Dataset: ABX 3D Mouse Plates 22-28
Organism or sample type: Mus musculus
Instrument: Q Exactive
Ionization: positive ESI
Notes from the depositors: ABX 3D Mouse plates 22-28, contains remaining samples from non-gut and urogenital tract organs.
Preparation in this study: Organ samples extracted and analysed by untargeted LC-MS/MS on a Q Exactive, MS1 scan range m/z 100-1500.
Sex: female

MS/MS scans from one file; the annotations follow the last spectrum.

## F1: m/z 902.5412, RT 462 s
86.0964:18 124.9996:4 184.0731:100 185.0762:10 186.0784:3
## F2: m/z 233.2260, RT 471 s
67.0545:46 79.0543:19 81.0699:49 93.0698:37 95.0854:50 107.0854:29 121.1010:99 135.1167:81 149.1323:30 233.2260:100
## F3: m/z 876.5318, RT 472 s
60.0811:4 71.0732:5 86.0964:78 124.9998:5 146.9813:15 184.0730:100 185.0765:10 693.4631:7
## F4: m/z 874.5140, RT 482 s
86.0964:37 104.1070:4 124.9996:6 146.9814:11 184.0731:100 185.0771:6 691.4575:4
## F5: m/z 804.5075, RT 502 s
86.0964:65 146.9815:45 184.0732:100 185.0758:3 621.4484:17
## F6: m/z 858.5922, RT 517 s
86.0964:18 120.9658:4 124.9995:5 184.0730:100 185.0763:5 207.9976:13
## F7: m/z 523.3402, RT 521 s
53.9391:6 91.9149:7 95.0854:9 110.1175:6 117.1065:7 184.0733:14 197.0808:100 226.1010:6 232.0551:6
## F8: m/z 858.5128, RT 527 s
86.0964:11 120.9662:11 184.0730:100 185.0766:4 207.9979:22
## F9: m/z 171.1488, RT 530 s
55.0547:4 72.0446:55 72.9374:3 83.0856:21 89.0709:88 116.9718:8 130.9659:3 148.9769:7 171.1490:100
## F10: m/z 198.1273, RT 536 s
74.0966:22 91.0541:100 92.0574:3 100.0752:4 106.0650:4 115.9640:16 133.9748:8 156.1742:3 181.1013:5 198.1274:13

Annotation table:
F1 (902.5412): Unknown.
F2 (233.2260): Composition C17H29+; not identified further.
Peak formulas, by exact mass: 233.2260: C17H29+ precursor; 149.1323: C11H17+ (C6H12 lost); 135.1167: C10H15+ (C7H14 lost); 121.1010: C9H13+ (C8H16 lost); 107.0854: C8H11+ (C9H18 lost); 95.0854: C7H11+ (C10H18 lost); 93.0698: C7H9+ (C10H20 lost); 81.0699: C6H9+ (C11H20 lost); 79.0543: C6H7+ (C11H22 lost); 67.0545: C5H7+ (C12H22 lost)
F3 (876.5318): No confident match or formula.
F4 (874.5140): Unknown.
F5 (804.5075): Unassigned.
F6 (858.5922): Not annotated.
F7 (523.3402): No confident match or formula.
F8 (858.5128): Unassigned.
F9 (171.1488): Ion C9H19N2O+, likely [M+H]+ of C9H18N2O; structure open. (p = 0.90).
Candidates for C9H18N2O [M+H]+, with the chance of each: 3-Cyclohexyl-1,1-dimethylurea, CN(C)C(=O)NC1CCCCC1: 0.19; not listed: 0.81
Peak formulas, by exact mass: 171.1490: C9H19N2O+ precursor; 89.0709: C3H9N2O+ (C6H10 lost); 83.0856: C6H11+ (C3H8N2O lost); 72.0446: C3H6NO+ (C6H13N lost); 55.0547: C4H7+ (C5H12N2O lost)
F10 (198.1273): Composition C14H16N+; not identified further. Likely class: Benzene and substituted derivatives. (p = 1.00).
Peak formulas, by exact mass: 198.1274: C14H16N+ precursor; 181.1013: C14H13+ (NH3 lost); 91.0541: C7H7+ (C7H9N lost)
